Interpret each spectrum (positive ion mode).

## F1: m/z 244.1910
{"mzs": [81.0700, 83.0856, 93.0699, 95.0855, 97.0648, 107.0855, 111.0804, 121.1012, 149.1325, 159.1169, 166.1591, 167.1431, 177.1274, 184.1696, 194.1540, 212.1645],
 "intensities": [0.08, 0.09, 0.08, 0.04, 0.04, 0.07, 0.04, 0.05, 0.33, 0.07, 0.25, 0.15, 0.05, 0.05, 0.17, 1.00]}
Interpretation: Composition C13H26NO3+; not identified further. Class: Fatty Acyls. It comes off at 8.1 min.
Peak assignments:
212.1645 C12H22NO2+ (loss of CH4O)
194.1540 C12H20NO+ (loss of CH6O2)
184.1696 C11H22NO+ (loss of C2H4O2)
177.1274 C12H17O+ (loss of CH9NO2)
167.1431 C11H19O+ (loss of C2H7NO2)
166.1591 C11H20N+ (loss of C2H6O3)
159.1169 C12H15+ (loss of CH11NO3)
149.1325 C11H17+ (loss of C2H9NO3)
121.1012 C9H13+
111.0804 C7H11O+
107.0855 C8H11+
97.0648 C6H9O+
95.0855 C7H11+
93.0699 C7H9+
83.0856 C6H11+
81.0700 C6H9+

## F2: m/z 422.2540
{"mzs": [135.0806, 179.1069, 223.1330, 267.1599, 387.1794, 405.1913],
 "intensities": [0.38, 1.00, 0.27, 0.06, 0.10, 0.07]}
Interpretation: Ion C23H36NO6+, likely [M+NH4]+ of C23H32O6; structure open. Class: Benzene and substituted derivatives. It comes off at 8.1 min.
Peak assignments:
267.1599 C15H23O4+
223.1330 C13H19O3+
179.1069 C11H15O2+
135.0806 C9H11O+
Possible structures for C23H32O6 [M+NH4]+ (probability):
CC(C)(c1ccc(OCCOCCO)cc1)c1ccc(OCCOCCO)cc1 (0.18)
CC(C)(c1ccc(OCCO)cc1)c1ccc(OCCOCCOCCO)cc1 (in silico) (0.18)
something else (0.64)

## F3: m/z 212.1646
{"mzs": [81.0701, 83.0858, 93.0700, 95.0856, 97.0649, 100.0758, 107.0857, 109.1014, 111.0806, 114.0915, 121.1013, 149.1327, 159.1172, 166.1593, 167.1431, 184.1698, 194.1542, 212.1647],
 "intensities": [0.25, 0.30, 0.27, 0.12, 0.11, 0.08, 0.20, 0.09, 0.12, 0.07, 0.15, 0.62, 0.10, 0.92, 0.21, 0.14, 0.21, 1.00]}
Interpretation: Composition C12H22NO2+; not identified further. It comes off at 8.1 min.
Peak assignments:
212.1647 C12H22NO2+ (precursor)
194.1542 C12H20NO+ (loss of H2O)
184.1698 C11H22NO+ (loss of CO)
167.1431 C11H19O+ (loss of CH3NO)
166.1593 C11H20N+ (loss of CH2O2)
159.1172 C12H15+ (loss of 2 H2O + NH3)
149.1327 C11H17+ (loss of CH5NO2)
121.1013 C9H13+ (loss of C3H9NO2)
114.0915 C6H12NO+ (loss of C6H10O)
111.0806 C7H11O+
109.1014 C8H13+
107.0857 C8H11+
100.0758 C5H10NO+
97.0649 C6H9O+
95.0856 C7H11+
93.0700 C7H9+
83.0858 C6H11+
81.0701 C6H9+

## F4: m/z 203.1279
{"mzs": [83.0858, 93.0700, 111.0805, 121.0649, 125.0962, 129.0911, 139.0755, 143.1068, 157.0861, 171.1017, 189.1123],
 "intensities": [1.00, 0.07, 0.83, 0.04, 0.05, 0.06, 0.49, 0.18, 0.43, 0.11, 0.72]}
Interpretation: Ion C10H19O4+, likely [M+H]+ of C10H18O4; structure open. Class: Fatty Acyls. It comes off at 8.2 min.
Peak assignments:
189.1123 C9H17O4+ (loss of CH2)
171.1017 C9H15O3+ (loss of CH4O)
157.0861 C8H13O3+ (loss of C2H6O)
143.1068 C8H15O2+ (loss of C2H4O2)
139.0755 C8H11O2+ (loss of C2H8O2)
129.0911 C7H13O2+ (loss of C3H6O2)
125.0962 C8H13O+ (loss of C2H6O3)
121.0649 C8H9O+ (loss of C2H10O3)
111.0805 C7H11O+ (loss of C3H8O3)
93.0700 C7H9+
83.0858 C6H11+
Possible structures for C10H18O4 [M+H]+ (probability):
8-ethoxy-8-oxooctanoic acid, CCOC(=O)CCCCCCC(=O)O (0.18)
Dimethyl suberate, COC(=O)CCCCCCC(=O)OC (0.13)
Sebacic acid, O=C(O)CCCCCCCCC(=O)O (0.09)
COC(=O)CCCCCCCC(=O)O (0.08)
something else (0.52)

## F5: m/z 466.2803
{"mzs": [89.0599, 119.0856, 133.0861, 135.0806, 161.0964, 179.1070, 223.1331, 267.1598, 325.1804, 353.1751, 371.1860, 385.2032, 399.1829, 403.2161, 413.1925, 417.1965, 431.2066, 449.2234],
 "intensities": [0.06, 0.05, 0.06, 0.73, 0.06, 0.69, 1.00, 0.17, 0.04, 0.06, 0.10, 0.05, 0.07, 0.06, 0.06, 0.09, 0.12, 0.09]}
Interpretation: Ion C25H40NO7+, likely [M+NH4]+ of C25H36O7; structure open. Class: Benzene and substituted derivatives. It comes off at 8.2 min.
Peak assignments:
371.1860 C22H27O5+ (loss of C3H13NO2)
353.1751 C22H25O4+
267.1598 C15H23O4+
223.1331 C13H19O3+
179.1070 C11H15O2+
161.0964 C11H13O+
135.0806 C9H11O+
119.0856 C9H11+
Possible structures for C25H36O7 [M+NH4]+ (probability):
CC(C)(c1ccc(OCCOCCO)cc1)c1ccc(OCCOCCOCCO)cc1 (in silico) (0.13)
CC(C)(c1ccc(OCCOCCO)cc1)c1ccc(OCCOCCO)c(CCO)c1 (0.05)
something else (0.82)

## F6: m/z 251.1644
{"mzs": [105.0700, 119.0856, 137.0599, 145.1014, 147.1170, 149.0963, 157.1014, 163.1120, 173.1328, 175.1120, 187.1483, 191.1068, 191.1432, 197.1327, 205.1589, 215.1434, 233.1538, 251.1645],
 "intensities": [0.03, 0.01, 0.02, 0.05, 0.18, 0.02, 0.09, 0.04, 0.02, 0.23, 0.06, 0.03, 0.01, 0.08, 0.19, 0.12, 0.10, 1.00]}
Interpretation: Ion C15H23O3+, likely [M+H]+ of C15H22O3; structure open. It comes off at 8.2 min.
Peak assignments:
251.1645 C15H23O3+ (precursor)
233.1538 C15H21O2+ (loss of H2O)
215.1434 C15H19O+ (loss of 2 H2O)
205.1589 C14H21O+ (loss of CH2O2)
197.1327 C15H17+ (loss of 3 H2O)
191.1432 C13H19O+ (loss of C2H4O2)
191.1068 C12H15O2+ (loss of C3H8O)
187.1483 C14H19+ (loss of CH2O2 + H2O)
175.1120 C12H15O+ (loss of C3H8O2)
173.1328 C13H17+ (loss of C2H6O3)
163.1120 C11H15O+ (loss of C4H8O2)
157.1014 C12H13+ (loss of C3H10O3)
149.0963 C10H13O+
147.1170 C11H15+
145.1014 C11H13+
137.0599 C8H9O2+
119.0856 C9H11+
105.0700 C8H9+

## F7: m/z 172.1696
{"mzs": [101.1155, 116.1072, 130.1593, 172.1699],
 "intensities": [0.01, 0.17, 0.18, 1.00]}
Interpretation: Ion C10H22NO+, likely [M+H]+ of C10H21NO; structure open. Class: Carboxylic acids and derivatives. It comes off at 8.3 min.
Peak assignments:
172.1699 C10H22NO+ (precursor)
130.1593 C8H20N+ (loss of C2H2O)
116.1072 C6H14NO+ (loss of C4H8)
Possible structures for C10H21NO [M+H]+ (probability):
N,N-Dibutylacetamide, CCCCN(CCCC)C(C)=O (0.28)
something else (0.72)

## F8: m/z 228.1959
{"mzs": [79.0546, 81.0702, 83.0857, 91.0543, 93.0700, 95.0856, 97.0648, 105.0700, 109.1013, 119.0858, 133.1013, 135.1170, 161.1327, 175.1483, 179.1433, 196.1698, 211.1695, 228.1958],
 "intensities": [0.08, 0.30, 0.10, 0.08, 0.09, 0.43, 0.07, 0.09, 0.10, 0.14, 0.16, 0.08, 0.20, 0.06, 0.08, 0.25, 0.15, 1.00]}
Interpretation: Ion C13H26NO2+, likely [M+H]+ of C13H25NO2; structure open. It comes off at 8.4 min.
Peak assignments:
228.1958 C13H26NO2+ (precursor)
211.1695 C13H23O2+ (loss of NH3)
196.1698 C12H22NO+ (loss of CH4O)
179.1433 C12H19O+ (loss of CH7NO)
175.1483 C13H19+ (loss of 2 H2O + NH3)
161.1327 C12H17+ (loss of CH9NO2)
135.1170 C10H15+ (loss of C3H11NO2)
133.1013 C10H13+ (loss of C3H13NO2)
119.0858 C9H11+
109.1013 C8H13+
105.0700 C8H9+
97.0648 C6H9O+
95.0856 C7H11+
93.0700 C7H9+
91.0543 C7H7+
83.0857 C6H11+
81.0702 C6H9+
79.0546 C6H7+

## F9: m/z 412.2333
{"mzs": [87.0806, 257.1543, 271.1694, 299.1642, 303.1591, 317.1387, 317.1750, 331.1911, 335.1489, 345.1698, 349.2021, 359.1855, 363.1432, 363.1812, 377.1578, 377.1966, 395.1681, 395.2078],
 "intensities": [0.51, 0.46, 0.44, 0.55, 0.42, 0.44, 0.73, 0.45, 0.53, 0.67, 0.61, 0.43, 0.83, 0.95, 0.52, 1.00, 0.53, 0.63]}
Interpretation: Ion C21H34NO7+, likely [M+NH4]+ of C21H30O7; structure open. It comes off at 8.4 min.
Peak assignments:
395.2078 C21H31O7+ (loss of NH3)
377.1966 C21H29O6+ (loss of H2O + NH3)
363.1812 C20H27O6+ (loss of CH7NO)
359.1855 C21H27O5+ (loss of 2 H2O + NH3)
349.2021 C20H29O5+ (loss of CH5NO2)
345.1698 C20H25O5+ (loss of CH9NO2)
335.1489 C18H23O6+ (loss of C3H11NO)
331.1911 C20H27O4+ (loss of CH7NO3)
317.1750 C19H25O4+ (loss of C2H9NO3)
317.1387 C18H21O5+ (loss of C3H13NO2)
303.1591 C18H23O4+
299.1642 C19H23O3+
271.1694 C18H23O2+
87.0806 C5H11O+

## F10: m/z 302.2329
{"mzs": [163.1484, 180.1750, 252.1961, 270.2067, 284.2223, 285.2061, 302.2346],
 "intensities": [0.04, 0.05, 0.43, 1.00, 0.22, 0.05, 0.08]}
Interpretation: Ion C16H32NO4+, likely [M+H]+ of C16H31NO4; structure open. Class: Fatty Acyls. It comes off at 8.5 min.
Peak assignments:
302.2346 C16H32NO4+ (precursor)
285.2061 C16H29O4+ (loss of NH3)
284.2223 C16H30NO3+ (loss of H2O)
270.2067 C15H28NO3+ (loss of CH4O)
252.1961 C15H26NO2+ (loss of CH6O2)
180.1750 C12H22N+
163.1484 C12H19+
Possible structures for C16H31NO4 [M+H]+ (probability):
NCCOC(=O)CCCCCCCCCCCCC(=O)O (0.08)
O=C(O)CCCCCCCCCCCCC(=O)NCCO (in silico) (0.05)
something else (0.87)

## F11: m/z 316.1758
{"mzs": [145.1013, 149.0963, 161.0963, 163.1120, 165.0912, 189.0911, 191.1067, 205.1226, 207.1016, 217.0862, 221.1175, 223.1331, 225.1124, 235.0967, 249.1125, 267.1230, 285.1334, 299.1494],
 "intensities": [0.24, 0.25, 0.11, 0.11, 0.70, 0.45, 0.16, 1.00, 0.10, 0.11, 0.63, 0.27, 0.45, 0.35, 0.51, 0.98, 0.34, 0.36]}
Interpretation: Ion C15H26NO6+, likely [M+NH4]+ of C15H22O6; structure open. It comes off at 8.5 min.
Peak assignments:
299.1494 C15H23O6+ (loss of NH3)
285.1334 C14H21O6+ (loss of CH5N)
267.1230 C14H19O5+ (loss of CH7NO)
249.1125 C14H17O4+ (loss of CH9NO2)
235.0967 C13H15O4+ (loss of C2H11NO2)
225.1124 C12H17O4+ (loss of C3H9NO2)
223.1331 C13H19O3+ (loss of C2H7NO3)
221.1175 C13H17O3+ (loss of C2H9NO3)
217.0862 C13H13O3+ (loss of C2H13NO3)
207.1016 C12H15O3+
205.1226 C13H17O2+
191.1067 C12H15O2+
189.0911 C12H13O2+
165.0912 C10H13O2+
163.1120 C11H15O+
161.0963 C11H13O+
149.0963 C10H13O+
145.1013 C11H13+

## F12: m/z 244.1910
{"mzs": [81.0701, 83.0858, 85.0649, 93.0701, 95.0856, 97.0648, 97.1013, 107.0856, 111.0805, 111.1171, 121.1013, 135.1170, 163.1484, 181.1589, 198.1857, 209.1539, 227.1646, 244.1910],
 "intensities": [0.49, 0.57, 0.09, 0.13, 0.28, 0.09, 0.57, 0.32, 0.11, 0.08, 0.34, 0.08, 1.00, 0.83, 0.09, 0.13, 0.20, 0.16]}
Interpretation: Composition C13H26NO3+; not identified further. It comes off at 8.5 min.
Peak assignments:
244.1910 C13H26NO3+ (precursor)
227.1646 C13H23O3+ (loss of NH3)
209.1539 C13H21O2+ (loss of H2O + NH3)
198.1857 C12H24NO+ (loss of CH2O2)
181.1589 C12H21O+ (loss of CH5NO2)
163.1484 C12H19+ (loss of CH7NO3)
135.1170 C10H15+
121.1013 C9H13+
111.1171 C8H15+
111.0805 C7H11O+
107.0856 C8H11+
97.1013 C7H13+
97.0648 C6H9O+
95.0856 C7H11+
93.0701 C7H9+
85.0649 C5H9O+
83.0858 C6H11+
81.0701 C6H9+

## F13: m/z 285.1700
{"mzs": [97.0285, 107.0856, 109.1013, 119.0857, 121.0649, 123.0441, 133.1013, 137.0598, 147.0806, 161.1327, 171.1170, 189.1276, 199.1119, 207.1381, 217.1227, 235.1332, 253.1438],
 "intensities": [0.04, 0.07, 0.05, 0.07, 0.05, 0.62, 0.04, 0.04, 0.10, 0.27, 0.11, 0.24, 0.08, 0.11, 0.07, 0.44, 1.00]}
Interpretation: Ion C15H25O5+, likely [M+H]+ of C15H24O5; structure open. It comes off at 8.6 min.
Peak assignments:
253.1438 C14H21O4+ (loss of CH4O)
235.1332 C14H19O3+ (loss of CH6O2)
217.1227 C14H17O2+ (loss of CH8O3)
207.1381 C13H19O2+ (loss of C2H6O3)
199.1119 C14H15O+ (loss of CH10O4)
189.1276 C13H17O+ (loss of C2H8O4)
171.1170 C13H15+
161.1327 C12H17+
147.0806 C10H11O+
137.0598 C8H9O2+
133.1013 C10H13+
123.0441 C7H7O2+
121.0649 C8H9O+
119.0857 C9H11+
109.1013 C8H13+
107.0856 C8H11+
97.0285 C5H5O2+

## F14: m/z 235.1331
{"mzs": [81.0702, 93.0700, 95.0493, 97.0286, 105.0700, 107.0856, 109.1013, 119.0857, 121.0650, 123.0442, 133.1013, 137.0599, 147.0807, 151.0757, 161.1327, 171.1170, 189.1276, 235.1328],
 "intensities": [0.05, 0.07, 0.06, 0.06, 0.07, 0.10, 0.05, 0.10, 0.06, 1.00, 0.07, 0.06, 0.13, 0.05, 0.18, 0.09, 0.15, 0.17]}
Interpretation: Composition C14H19O3+; not identified further. May be an in-source fragment of F13. It comes off at 8.6 min.
Peak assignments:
235.1328 C14H19O3+ (precursor)
189.1276 C13H17O+ (loss of CH2O2)
171.1170 C13H15+ (loss of CH2O2 + H2O)
161.1327 C12H17+ (loss of C2H2O3)
151.0757 C9H11O2+ (loss of C5H8O)
147.0807 C10H11O+ (loss of C4H8O2)
137.0599 C8H9O2+ (loss of C6H10O)
133.1013 C10H13+
123.0442 C7H7O2+
121.0650 C8H9O+
119.0857 C9H11+
109.1013 C8H13+
107.0856 C8H11+
105.0700 C8H9+
97.0286 C5H5O2+
95.0493 C6H7O+
93.0700 C7H9+
81.0702 C6H9+

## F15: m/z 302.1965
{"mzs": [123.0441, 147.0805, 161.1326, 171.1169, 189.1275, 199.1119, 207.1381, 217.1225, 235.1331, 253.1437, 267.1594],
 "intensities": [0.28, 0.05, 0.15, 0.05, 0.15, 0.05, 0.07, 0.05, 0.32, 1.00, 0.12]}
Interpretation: Composition C15H28NO5+; not identified further. It comes off at 8.6 min.
Peak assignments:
267.1594 C15H23O4+ (loss of H2O + NH3)
253.1437 C14H21O4+ (loss of CH7NO)
235.1331 C14H19O3+ (loss of CH9NO2)
217.1225 C14H17O2+ (loss of CH11NO3)
207.1381 C13H19O2+ (loss of C2H9NO3)
199.1119 C14H15O+
189.1275 C13H17O+
171.1169 C13H15+
161.1326 C12H17+
147.0805 C10H11O+
123.0441 C7H7O2+

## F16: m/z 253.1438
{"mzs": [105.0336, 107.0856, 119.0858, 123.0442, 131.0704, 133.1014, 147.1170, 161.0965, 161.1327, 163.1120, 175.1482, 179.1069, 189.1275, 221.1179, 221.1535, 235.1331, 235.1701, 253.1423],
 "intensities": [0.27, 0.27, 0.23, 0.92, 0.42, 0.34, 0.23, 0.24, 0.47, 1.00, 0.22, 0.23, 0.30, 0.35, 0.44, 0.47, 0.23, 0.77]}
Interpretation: Composition C14H21O4+; not identified further. Possibly an in-source product of F13. It comes off at 8.6 min.
Peak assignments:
253.1423 C14H21O4+ (precursor)
235.1331 C14H19O3+ (loss of H2O)
221.1179 C13H17O3+ (loss of CH4O)
189.1275 C13H17O+ (loss of CH2O2 + H2O)
179.1069 C11H15O2+ (loss of C3H6O2)
175.1482 C13H19+ (loss of CH2O4)
163.1120 C11H15O+ (loss of C3H6O3)
161.1327 C12H17+ (loss of C2H4O4)
161.0965 C11H13O+ (loss of C3H8O3)
147.1170 C11H15+
133.1014 C10H13+
131.0704 C6H11O3+
123.0442 C7H7O2+
119.0858 C9H11+
107.0856 C8H11+
105.0336 C7H5O+

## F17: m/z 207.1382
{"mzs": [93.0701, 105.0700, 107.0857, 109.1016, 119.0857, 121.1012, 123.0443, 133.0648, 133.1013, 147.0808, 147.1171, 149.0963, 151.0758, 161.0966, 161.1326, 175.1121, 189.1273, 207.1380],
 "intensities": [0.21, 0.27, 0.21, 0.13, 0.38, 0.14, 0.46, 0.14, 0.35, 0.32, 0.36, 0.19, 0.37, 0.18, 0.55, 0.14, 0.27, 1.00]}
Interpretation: Composition C13H19O2+; not identified further. It comes off at 8.6 min.
Peak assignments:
207.1380 C13H19O2+ (precursor)
189.1273 C13H17O+ (loss of H2O)
175.1121 C12H15O+ (loss of CH4O)
161.1326 C12H17+ (loss of CH2O2)
161.0966 C11H13O+ (loss of C2H6O)
151.0758 C9H11O2+ (loss of C4H8)
149.0963 C10H13O+ (loss of C3H6O)
147.1171 C11H15+ (loss of C2H4O2)
147.0808 C10H11O+ (loss of C3H8O)
133.1013 C10H13+ (loss of C3H6O2)
133.0648 C9H9O+ (loss of C4H10O)
123.0443 C7H7O2+ (loss of C6H12)
121.1012 C9H13+ (loss of C4H6O2)
119.0857 C9H11+ (loss of C4H8O2)
109.1016 C8H13+ (loss of C5H6O2)
107.0857 C8H11+
105.0700 C8H9+
93.0701 C7H9+

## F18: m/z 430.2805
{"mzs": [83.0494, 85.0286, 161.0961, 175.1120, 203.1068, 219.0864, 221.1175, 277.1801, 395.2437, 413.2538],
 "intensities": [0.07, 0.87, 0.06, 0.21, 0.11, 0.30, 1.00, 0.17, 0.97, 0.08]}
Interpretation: Composition C22H40NO7+; not identified further. It comes off at 8.6 min.
Peak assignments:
413.2538 C22H37O7+ (loss of NH3)
395.2437 C22H35O6+ (loss of H2O + NH3)
221.1175 C13H17O3+
219.0864 C9H15O6+
203.1068 C13H15O2+
175.1120 C12H15O+
161.0961 C11H13O+
85.0286 C4H5O2+
83.0494 C5H7O+

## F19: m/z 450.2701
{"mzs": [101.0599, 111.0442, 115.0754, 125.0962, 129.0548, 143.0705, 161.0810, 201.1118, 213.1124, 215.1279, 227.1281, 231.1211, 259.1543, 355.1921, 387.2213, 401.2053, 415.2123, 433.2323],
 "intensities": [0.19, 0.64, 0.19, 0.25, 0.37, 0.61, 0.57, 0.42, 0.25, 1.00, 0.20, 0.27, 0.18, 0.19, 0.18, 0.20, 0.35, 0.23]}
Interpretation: Ion C21H40NO9+, likely [M+NH4]+ of C21H36O9; structure open. It comes off at 8.6 min.
Peak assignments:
259.1543 C13H23O5+
227.1281 C12H19O4+
215.1279 C11H19O4+
213.1124 C11H17O4+
201.1118 C10H17O4+
161.0810 C7H13O4+
143.0705 C7H11O3+
129.0548 C6H9O3+
125.0962 C8H13O+
115.0754 C6H11O2+
111.0442 C6H7O2+
101.0599 C5H9O2+

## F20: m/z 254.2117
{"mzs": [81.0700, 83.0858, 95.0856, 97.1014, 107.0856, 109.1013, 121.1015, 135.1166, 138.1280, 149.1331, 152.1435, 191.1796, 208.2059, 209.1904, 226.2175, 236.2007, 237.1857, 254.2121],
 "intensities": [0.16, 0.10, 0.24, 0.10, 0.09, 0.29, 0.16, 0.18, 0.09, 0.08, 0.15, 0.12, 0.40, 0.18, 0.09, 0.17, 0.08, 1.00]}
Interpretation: Composition C15H28NO2+; not identified further. It comes off at 8.7 min.
Peak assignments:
254.2121 C15H28NO2+ (precursor)
237.1857 C15H25O2+ (loss of NH3)
236.2007 C15H26NO+ (loss of H2O)
226.2175 C14H28NO+ (loss of CO)
209.1904 C14H25O+ (loss of CH3NO)
208.2059 C14H26N+ (loss of CH2O2)
191.1796 C14H23+ (loss of CH5NO2)
152.1435 C10H18N+
149.1331 C11H17+
138.1280 C9H16N+
135.1166 C10H15+
121.1015 C9H13+
109.1013 C8H13+
107.0856 C8H11+
97.1014 C7H13+
95.0856 C7H11+
83.0858 C6H11+
81.0700 C6H9+

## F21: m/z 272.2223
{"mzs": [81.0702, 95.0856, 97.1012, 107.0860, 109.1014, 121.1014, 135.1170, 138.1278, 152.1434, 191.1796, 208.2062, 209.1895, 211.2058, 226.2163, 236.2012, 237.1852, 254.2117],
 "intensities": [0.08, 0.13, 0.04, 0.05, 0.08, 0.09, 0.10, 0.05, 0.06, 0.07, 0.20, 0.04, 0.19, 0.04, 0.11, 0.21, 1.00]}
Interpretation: Ion C15H30NO3+, likely [M+H]+ of C15H29NO3; structure open. It comes off at 8.7 min.
Peak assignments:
254.2117 C15H28NO2+ (loss of H2O)
237.1852 C15H25O2+ (loss of H2O + NH3)
236.2012 C15H26NO+ (loss of 2 H2O)
226.2163 C14H28NO+ (loss of CH2O2)
211.2058 C14H27O+ (loss of CH3NO2)
209.1895 C14H25O+ (loss of CH5NO2)
208.2062 C14H26N+ (loss of CH2O2 + H2O)
191.1796 C14H23+ (loss of CH7NO3)
152.1434 C10H18N+
138.1278 C9H16N+
135.1170 C10H15+
121.1014 C9H13+
109.1014 C8H13+
107.0860 C8H11+
97.1012 C7H13+
95.0856 C7H11+
81.0702 C6H9+
Possible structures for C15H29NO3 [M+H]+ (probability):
15-amino-15-oxopentadecanoic acid, NC(=O)CCCCCCCCCCCCCC(=O)O (in silico) (0.16)
something else (0.84)

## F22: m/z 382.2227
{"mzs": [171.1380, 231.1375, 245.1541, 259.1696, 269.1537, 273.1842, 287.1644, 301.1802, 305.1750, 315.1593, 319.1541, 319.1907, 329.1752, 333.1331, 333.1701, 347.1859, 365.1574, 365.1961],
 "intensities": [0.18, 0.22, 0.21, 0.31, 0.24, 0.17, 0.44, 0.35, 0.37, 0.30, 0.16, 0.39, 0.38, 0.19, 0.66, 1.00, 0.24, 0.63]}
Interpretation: Ion C20H32NO6+, likely [M+NH4]+ of C20H28O6; structure open. It comes off at 8.7 min.
Peak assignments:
365.1961 C20H29O6+ (loss of NH3)
347.1859 C20H27O5+ (loss of H2O + NH3)
333.1701 C19H25O5+ (loss of CH7NO)
329.1752 C20H25O4+ (loss of 2 H2O + NH3)
319.1907 C19H27O4+ (loss of CH5NO2)
319.1541 C18H23O5+ (loss of C2H9NO)
315.1593 C19H23O4+ (loss of CH9NO2)
305.1750 C18H25O4+ (loss of C2H7NO2)
301.1802 C19H25O3+ (loss of CH7NO3)
287.1644 C18H23O3+ (loss of C2H9NO3)
269.1537 C18H21O2+
259.1696 C17H23O2+
245.1541 C16H21O2+
231.1375 C15H19O2+
171.1380 C10H19O2+

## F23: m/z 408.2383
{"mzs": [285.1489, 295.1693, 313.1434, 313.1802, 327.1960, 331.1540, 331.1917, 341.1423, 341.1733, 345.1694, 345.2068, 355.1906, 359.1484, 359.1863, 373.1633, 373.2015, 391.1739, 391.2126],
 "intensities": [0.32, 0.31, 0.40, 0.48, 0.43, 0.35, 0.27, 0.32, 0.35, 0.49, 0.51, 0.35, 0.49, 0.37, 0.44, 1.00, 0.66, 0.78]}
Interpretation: Ion C22H34NO6+, likely [M+NH4]+ of C22H30O6; structure open. It comes off at 8.7 min.
Peak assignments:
391.2126 C22H31O6+ (loss of NH3)
373.2015 C22H29O5+ (loss of H2O + NH3)
359.1863 C21H27O5+ (loss of CH7NO)
355.1906 C22H27O4+ (loss of 2 H2O + NH3)
345.2068 C21H29O4+ (loss of CH5NO2)
345.1694 C20H25O5+ (loss of C2H9NO)
331.1917 C20H27O4+ (loss of C2H7NO2)
331.1540 C19H23O5+ (loss of C3H11NO)
327.1960 C21H27O3+ (loss of CH7NO3)
313.1802 C20H25O3+ (loss of C2H9NO3)
313.1434 C19H21O4+ (loss of C3H13NO2)
295.1693 C20H23O2+

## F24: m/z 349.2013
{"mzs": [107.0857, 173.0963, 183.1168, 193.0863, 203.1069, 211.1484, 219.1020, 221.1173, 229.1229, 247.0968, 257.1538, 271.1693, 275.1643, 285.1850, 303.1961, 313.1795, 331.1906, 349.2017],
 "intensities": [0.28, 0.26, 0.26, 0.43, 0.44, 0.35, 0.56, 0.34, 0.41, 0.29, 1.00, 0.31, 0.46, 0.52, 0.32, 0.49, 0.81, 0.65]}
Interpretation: Composition C20H29O5+; not identified further. It comes off at 8.8 min.
Peak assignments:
349.2017 C20H29O5+ (precursor)
331.1906 C20H27O4+ (loss of H2O)
313.1795 C20H25O3+ (loss of 2 H2O)
303.1961 C19H27O3+ (loss of CH2O2)
285.1850 C19H25O2+ (loss of CH2O2 + H2O)
275.1643 C17H23O3+ (loss of C3H6O2)
271.1693 C18H23O2+ (loss of C2H6O3)
257.1538 C17H21O2+ (loss of C3H8O3)
247.0968 C14H15O4+
229.1229 C15H17O2+
221.1173 C13H17O3+
219.1020 C13H15O3+
211.1484 C16H19+
203.1069 C13H15O2+
193.0863 C11H13O3+
183.1168 C14H15+
173.0963 C12H13O+
107.0857 C8H11+

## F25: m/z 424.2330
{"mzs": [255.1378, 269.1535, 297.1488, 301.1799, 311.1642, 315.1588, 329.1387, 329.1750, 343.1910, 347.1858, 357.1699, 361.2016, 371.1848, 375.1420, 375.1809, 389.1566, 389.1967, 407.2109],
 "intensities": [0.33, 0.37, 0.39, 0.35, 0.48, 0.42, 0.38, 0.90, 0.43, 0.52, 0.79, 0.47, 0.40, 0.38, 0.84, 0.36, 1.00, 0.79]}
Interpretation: Ion C22H34NO7+, likely [M+NH4]+ of C22H30O7; structure open. It comes off at 8.8 min.
Peak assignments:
389.1967 C22H29O6+ (loss of H2O + NH3)
375.1809 C21H27O6+ (loss of CH7NO)
371.1848 C22H27O5+ (loss of 2 H2O + NH3)
361.2016 C21H29O5+ (loss of CH5NO2)
357.1699 C21H25O5+ (loss of CH9NO2)
347.1858 C20H27O5+ (loss of C2H7NO2)
343.1910 C21H27O4+ (loss of CH7NO3)
329.1750 C20H25O4+ (loss of C2H9NO3)
329.1387 C19H21O5+ (loss of C3H13NO2)
315.1588 C19H23O4+
311.1642 C20H23O3+
301.1799 C19H25O3+
297.1488 C19H21O3+

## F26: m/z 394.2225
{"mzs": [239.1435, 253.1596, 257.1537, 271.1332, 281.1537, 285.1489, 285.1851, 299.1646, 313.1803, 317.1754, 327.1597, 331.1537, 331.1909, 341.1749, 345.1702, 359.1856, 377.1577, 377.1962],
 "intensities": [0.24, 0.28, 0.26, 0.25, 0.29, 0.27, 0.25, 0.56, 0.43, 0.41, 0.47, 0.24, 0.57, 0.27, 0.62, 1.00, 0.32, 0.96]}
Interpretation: Ion C21H32NO6+, likely [M+NH4]+ of C21H28O6; structure open. It comes off at 8.8 min.
Peak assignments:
377.1962 C21H29O6+ (loss of NH3)
359.1856 C21H27O5+ (loss of H2O + NH3)
345.1702 C20H25O5+ (loss of CH7NO)
341.1749 C21H25O4+ (loss of 2 H2O + NH3)
331.1909 C20H27O4+ (loss of CH5NO2)
331.1537 C19H23O5+ (loss of C2H9NO)
327.1597 C20H23O4+ (loss of CH9NO2)
317.1754 C19H25O4+ (loss of C2H7NO2)
313.1803 C20H25O3+ (loss of CH7NO3)
299.1646 C19H23O3+ (loss of C2H9NO3)
285.1851 C19H25O2+
285.1489 C18H21O3+
281.1537 C19H21O2+
257.1537 C17H21O2+
253.1596 C18H21O+

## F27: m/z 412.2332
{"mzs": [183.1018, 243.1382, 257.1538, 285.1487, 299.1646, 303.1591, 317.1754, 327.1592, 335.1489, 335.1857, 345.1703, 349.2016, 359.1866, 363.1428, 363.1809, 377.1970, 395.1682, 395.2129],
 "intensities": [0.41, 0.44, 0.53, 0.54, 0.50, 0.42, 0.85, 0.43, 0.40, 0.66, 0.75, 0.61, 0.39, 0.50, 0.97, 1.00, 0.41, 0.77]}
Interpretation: Ion C21H34NO7+, likely [M+NH4]+ of C21H30O7; structure open. It comes off at 8.8 min.
Peak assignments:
377.1970 C21H29O6+ (loss of H2O + NH3)
363.1809 C20H27O6+ (loss of CH7NO)
359.1866 C21H27O5+ (loss of 2 H2O + NH3)
349.2016 C20H29O5+ (loss of CH5NO2)
345.1703 C20H25O5+ (loss of CH9NO2)
335.1857 C19H27O5+ (loss of C2H7NO2)
335.1489 C18H23O6+ (loss of C3H11NO)
327.1592 C20H23O4+ (loss of CH11NO3)
317.1754 C19H25O4+ (loss of C2H9NO3)
303.1591 C18H23O4+
299.1646 C19H23O3+
285.1487 C18H21O3+
183.1018 C10H15O3+

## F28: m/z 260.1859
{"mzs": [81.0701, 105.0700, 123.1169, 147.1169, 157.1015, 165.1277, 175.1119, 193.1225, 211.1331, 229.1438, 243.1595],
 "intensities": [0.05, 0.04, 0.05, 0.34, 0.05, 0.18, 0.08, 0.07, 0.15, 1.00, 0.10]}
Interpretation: Composition C13H26NO4+; not identified further. It comes off at 8.8 min.
Peak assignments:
243.1595 C13H23O4+ (loss of NH3)
229.1438 C12H21O4+ (loss of CH5N)
211.1331 C12H19O3+ (loss of CH7NO)
193.1225 C12H17O2+ (loss of CH9NO2)
175.1119 C12H15O+ (loss of CH11NO3)
165.1277 C11H17O+ (loss of C2H9NO3)
157.1015 C12H13+
147.1169 C11H15+
123.1169 C9H15+
105.0700 C8H9+
81.0701 C6H9+

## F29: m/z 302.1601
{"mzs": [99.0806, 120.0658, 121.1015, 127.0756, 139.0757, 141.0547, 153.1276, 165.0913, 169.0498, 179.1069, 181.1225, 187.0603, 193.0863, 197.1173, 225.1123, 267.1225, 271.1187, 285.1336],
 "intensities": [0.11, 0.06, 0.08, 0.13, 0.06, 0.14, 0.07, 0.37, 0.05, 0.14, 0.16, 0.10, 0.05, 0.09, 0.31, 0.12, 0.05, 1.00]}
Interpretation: Ion C14H24NO6+, likely [M+NH4]+ of C14H20O6; structure open. It comes off at 8.9 min.
Peak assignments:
285.1336 C14H21O6+ (loss of NH3)
271.1187 C13H19O6+ (loss of CH5N)
267.1225 C14H19O5+ (loss of H2O + NH3)
225.1123 C12H17O4+ (loss of C2H7NO2)
197.1173 C11H17O3+
193.0863 C11H13O3+
187.0603 C8H11O5+
181.1225 C11H17O2+
179.1069 C11H15O2+
169.0498 C8H9O4+
165.0913 C10H13O2+
153.1276 C10H17O+
141.0547 C7H9O3+
139.0757 C8H11O2+
127.0756 C7H11O2+
121.1015 C9H13+
99.0806 C6H11O+

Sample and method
Source given for the study: Ocean Environmental Samples
MS platform: Q Exactive
Method: Q Exactive LC-MS
Study: 220420 PlumesBlooms EnvMetabOrbi
Keywords: Ocean
